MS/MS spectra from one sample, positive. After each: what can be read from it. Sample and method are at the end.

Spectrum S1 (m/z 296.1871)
ms2 = {120.082: (14, "C8H10N+"), 124.077: (8, "C7H10NO+"), 138.092: (6, "C8H12NO+"), 149.097: (10, "C10H13O+"), 161.097: (6, "C11H13O+"), 162.104: 11, 165.092: (11, "C10H13O2+"), 191.107: (7, "C12H15O2+"), 192.102: (8, "C11H14NO2+"), 208.135: (7, "C12H18NO2+ (loss of C4H8O2)"), 218.118: (5, "C13H16NO2+ (loss of C3H10O2)"), 232.098: 9, 238.109: (7, "C12H16NO4+ (loss of C4H10)"), 250.108: 11, 250.145: (24, "C14H20NO3+ (loss of C2H6O)"), 251.148: 8, 277.120: 7, 278.104: 11, 278.141: 14, 278.181: 6, 279.136: 9, 296.188: (100, "precursor")}
Identity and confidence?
Ion formula C16H26NO4+; adduct and structure open. tR 228 s.

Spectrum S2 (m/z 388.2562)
ms2 = {87.045: 4, 89.061: (100, "C4H9O2+"), 133.087: 56, 177.113: (17, "C8H17O4+"), 371.229: (20, "C16H35O9+ (loss of NH3)")}
Best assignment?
Octaethylene glycol, OCCOCCOCCOCCOCCOCCOCCOCCO; C16H34O9, [M+NH4]+. No standard was run. Likely class: Organooxygen compounds. tR 225 s.
Chance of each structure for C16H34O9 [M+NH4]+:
0.90 Octaethylene glycol, OCCOCCOCCOCCOCCOCCOCCOCCO
0.10 none of these

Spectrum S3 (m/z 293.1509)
ms2 = {99.045: (2, "C5H7O2+"), 108.082: (2, "C7H10N+"), 136.077: (4, "C8H10NO+"), 138.092: (3, "C8H12NO+"), 162.092: (3, "C10H12NO+"), 202.124: (2, "C13H16NO+ (loss of C2H5NO3)"), 204.103: (2, "C12H14NO2+ (loss of C3H7NO2)"), 230.119: (4, "C14H16NO2+ (loss of CH5NO2)"), 233.131: (5, "C13H17N2O2+ (loss of C2H4O2)"), 234.114: (3, "C13H16NO3+ (loss of C2H5NO)"), 247.147: (4, "C14H19N2O2+ (loss of CH2O2)"), 248.091: 2, 248.129: (5, "C14H18NO3+ (loss of CH3NO)"), 249.161: (2, "C14H21N2O2+ (loss of CO2)"), 258.114: (2, "C15H16NO3+ (loss of H2O + NH3)"), 261.125: (5, "C14H17N2O3+ (loss of CH4O)"), 262.109: (3, "C14H16NO4+ (loss of CH5N)"), 275.104: 5, 275.140: (25, "C15H19N2O3+ (loss of H2O)"), 276.089: 3, 276.125: (10, "C15H18NO4+ (loss of NH3)"), 293.152: (100, "precursor")}
Best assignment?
Ion formula C15H21N2O4+; adduct and structure open. tR 224 s.

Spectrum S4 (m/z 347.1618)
ms2 = {69.035: (3, "C4H5O+"), 83.050: (4, "C5H7O+"), 84.045: (4, "C4H6NO+"), 86.098: (8, "C5H12N+"), 93.071: (3, "C7H9+"), 95.050: (4, "C6H7O+"), 109.066: (4, "C7H9O+"), 111.045: (4, "C6H7O2+"), 143.086: (3, "C11H11+"), 255.105: (4, "C16H15O3+ (loss of C2H8N2O2)"), 283.106: 4, 287.139: 6, 301.113: 5, 302.146: 3, 303.136: (3, "C16H19N2O4+ (loss of C2H4O)"), 315.135: (67, "C17H19N2O4+ (loss of CH4O)"), 316.138: 9, 329.117: 8, 329.148: 8, 330.100: 3, 330.137: (6, "C18H20NO5+ (loss of NH3)"), 347.163: (100, "precursor")}
Which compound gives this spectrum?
Ion formula C18H23N2O5+; adduct and structure open. tR 227 s.

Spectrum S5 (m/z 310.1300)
ms2 = {84.045: (36, "C4H6NO+"), 99.045: (19, "C5H7O2+"), 120.082: (69, "C8H10N+"), 124.077: (26, "C7H10NO+"), 138.092: (20, "C8H12NO+"), 166.087: (40, "C9H12NO2+"), 173.097: (19, "C12H13O+"), 175.076: (18, "C11H11O2+"), 192.103: (19, "C11H14NO2+"), 232.098: (20, "C13H14NO3+ (loss of C2H6O3)"), 246.113: (27, "C14H16NO3+ (loss of CH2O2 + H2O)"), 248.128: (21, "C14H18NO3+ (loss of CH2O3)"), 264.123: 22, 274.109: (22, "C15H16NO4+ (loss of 2 H2O)"), 277.121: 26, 291.099: 17, 291.136: 47, 292.083: 35, 292.120: (57, "C15H18NO5+ (loss of H2O)"), 293.115: 30, 293.151: 28, 310.130: (100, "precursor")}
What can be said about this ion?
Ion formula C15H20NO6+; adduct and structure open. tR 228 s.

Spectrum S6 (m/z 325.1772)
ms2 = {88.040: (8, "C3H6NO2+"), 124.077: (5, "C7H10NO+"), 161.097: (5, "C11H13O+"), 175.113: (6, "C12H15O+"), 218.119: (5, "C13H16NO2+"), 220.098: (5, "C12H14NO3+"), 234.114: (5, "C13H16NO3+ (loss of C3H9NO2)"), 251.140: (21, "C13H19N2O3+ (loss of C3H6O2)"), 262.109: (8, "C14H16NO4+ (loss of C2H9NO)"), 266.139: (8, "C14H20NO4+ (loss of C2H5NO)"), 266.164: (15, "C14H22N2O3+•"), 279.137: (6, "C14H19N2O4+ (loss of C2H6O)"), 280.120: (6, "C14H18NO5+ (loss of C2H7N)"), 280.157: (10, "C15H22NO4+ (loss of CH3NO)"), 290.103: 5, 293.115: 5, 307.130: 13, 307.167: (5, "C16H23N2O4+ (loss of H2O)"), 308.115: 12, 308.151: (5, "C16H22NO5+ (loss of NH3)"), 310.154: (13, "C15H22N2O5+•"), 325.178: (100, "precursor")}
Which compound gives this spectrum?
Ion formula probably C16H25N2O5+. tR 223 s.

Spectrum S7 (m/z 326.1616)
ms2 = {88.040: (30, "C3H6NO2+"), 89.061: (84, "C4H9O2+"), 95.087: (13, "C7H11+"), 102.056: (8, "C4H8NO2+"), 126.056: (9, "C6H8NO2+"), 133.087: 33, 161.097: (11, "C11H13O+"), 173.097: (9, "C12H13O+"), 177.114: (9, "C8H17O4+"), 191.108: (9, "C12H15O2+"), 220.134: (9, "C13H18NO2+"), 234.113: (8, "C13H16NO3+ (loss of C3H8O3)"), 262.109: (12, "C14H16NO4+ (loss of C2H8O2)"), 266.140: (32, "C14H20NO4+ (loss of C2H4O2)"), 280.120: (12, "C14H18NO5+ (loss of C2H6O)"), 280.156: (38, "C15H22NO4+ (loss of CH2O2)"), 290.104: 11, 307.130: 11, 308.115: 24, 308.151: (15, "C16H22NO5+ (loss of H2O)"), 309.147: 11, 326.162: (100, "precursor")}
What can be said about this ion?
C16H24NO6+; most likely C16H23NO6 as [M+H]+. No structure assigned. Likely class: Carboxylic acids and derivatives. tR 219 s.

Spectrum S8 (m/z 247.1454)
ms2 = {85.030: (6, "C4H5O2+"), 86.025: (3, "C3H4NO2+"), 86.098: (11, "C5H12N+"), 87.101: 5, 99.045: (6, "C5H7O2+"), 125.097: (4, "C8H13O+"), 132.030: 6, 163.076: (6, "C10H11O2+ (loss of C4H8N2)"), 173.096: (3, "C12H13O+ (loss of C2H6N2O)"), 174.092: (7, "C11H12NO+ (loss of C3H7NO)"), 188.071: (3, "C11H10NO2+ (loss of C3H9N)"), 201.090: 4, 201.141: (6, "C13H17N2+ (loss of CH2O2)"), 202.086: (4, "C12H12NO2+ (loss of C2H7N)"), 202.124: (5, "C13H16NO+ (loss of CH3NO)"), 219.151: (4, "C13H19N2O+ (loss of CO)"), 229.097: 3, 229.135: (24, "C14H17N2O+ (loss of H2O)"), 230.082: 7, 230.118: (8, "C14H16NO2+ (loss of NH3)"), 230.156: 8, 247.146: (100, "precursor")}
Identity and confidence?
Ion formula C14H19N2O2+; adduct and structure open. tR 220 s.

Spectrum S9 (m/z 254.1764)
ms2 = {67.055: (4, "C5H7+"), 69.071: (4, "C5H9+"), 81.071: (4, "C6H9+"), 84.082: (4, "C5H10N+"), 93.071: (4, "C7H9+"), 96.082: (4, "C6H10N+"), 105.071: (3, "C8H9+"), 107.087: (5, "C8H11+"), 111.082: (4, "C7H11O+"), 117.056: (4, "C5H9O3+"), 124.076: (4, "C7H10NO+"), 139.087: 4, 153.103: 5, 166.087: (4, "C9H12NO2+ (loss of C5H12O)"), 190.087: 4, 194.081: 4, 208.098: 6, 218.155: (13, "C14H20NO+ (loss of 2 H2O)"), 236.093: 8, 236.129: 8, 236.166: (16, "C14H22NO2+ (loss of H2O)"), 254.176: (100, "precursor")}
What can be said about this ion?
Ion formula C14H24NO3+; adduct and structure open. tR 229 s.

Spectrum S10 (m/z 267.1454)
ms2 = {59.050: (38, "C3H7O+"), 87.045: (5, "C4H7O2+"), 89.061: (28, "C4H9O2+"), 103.076: 3, 117.056: (100, "C5H9O3+"), 118.059: 3, 119.086: (5, "C9H11+"), 120.082: 7, 133.087: 13, 147.081: 3, 163.112: 15, 180.103: 8, 190.087: 3, 204.103: 4, 206.118: 4, 207.113: 3, 222.113: 6, 248.129: 8, 249.126: 6, 250.108: 10, 250.145: 4, 250.181: 4}
Annotation?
C11H23O7+; most likely C11H22O7 as [M+H]+. No structure assigned. Likely class: Carboxylic acids and derivatives. tR 232 s.

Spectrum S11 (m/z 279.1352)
ms2 = {131.087: (4, "C10H11+"), 147.093: (9, "C9H11N2+"), 149.024: (6, "C8H5O3+"), 163.087: (32, "C9H11N2O+"), 202.087: (6, "C12H12NO2+ (loss of C2H7NO2)"), 203.119: (15, "C12H15N2O+ (loss of C2H4O3)"), 216.066: (5, "C12H10NO3+ (loss of C2H9NO)"), 216.102: (5, "C13H14NO2+ (loss of CH5NO2)"), 220.098: (5, "C12H14NO3+ (loss of C2H5NO)"), 233.132: 7, 234.113: (10, "C13H16NO3+ (loss of CH3NO)"), 235.146: (5, "C13H19N2O2+ (loss of CO2)"), 247.109: (50, "C13H15N2O3+ (loss of CH4O)"), 248.091: 6, 260.130: 5, 261.089: 5, 261.126: (22, "C14H17N2O3+ (loss of H2O)"), 261.162: 6, 262.072: 6, 262.108: (20, "C14H16NO4+ (loss of NH3)"), 262.144: 7, 279.137: (100, "precursor")}
What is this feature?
Ion formula C14H19N2O4+; adduct and structure open. tR 220 s.

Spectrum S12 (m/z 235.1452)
ms2 = {91.055: (17, "C7H7+"), 101.061: (11, "C5H9O2+"), 144.103: 3, 146.084: 3, 147.081: 3, 173.108: 3, 175.124: (5, "C11H15N2+ (loss of C2H4O2)"), 188.094: 4, 190.087: 4, 190.123: 3, 203.119: (100, "C12H15N2O+ (loss of CH4O)"), 204.122: 10, 217.099: 3, 217.135: (6, "C13H17N2O+ (loss of H2O)"), 218.082: 6, 218.119: (7, "C13H16NO2+ (loss of NH3)"), 235.145: (62, "precursor")}
Identity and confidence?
Ion formula C13H19N2O2+; adduct and structure open. tR 236 s.

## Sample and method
Listed for the study as a whole: Synechococcus, environmental samples
Mass spectrometer: Q Exactive
Method: Pos mode, MS2
Title: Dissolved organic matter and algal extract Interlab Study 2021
Keywords: Marine water, Phytoplankton
Repository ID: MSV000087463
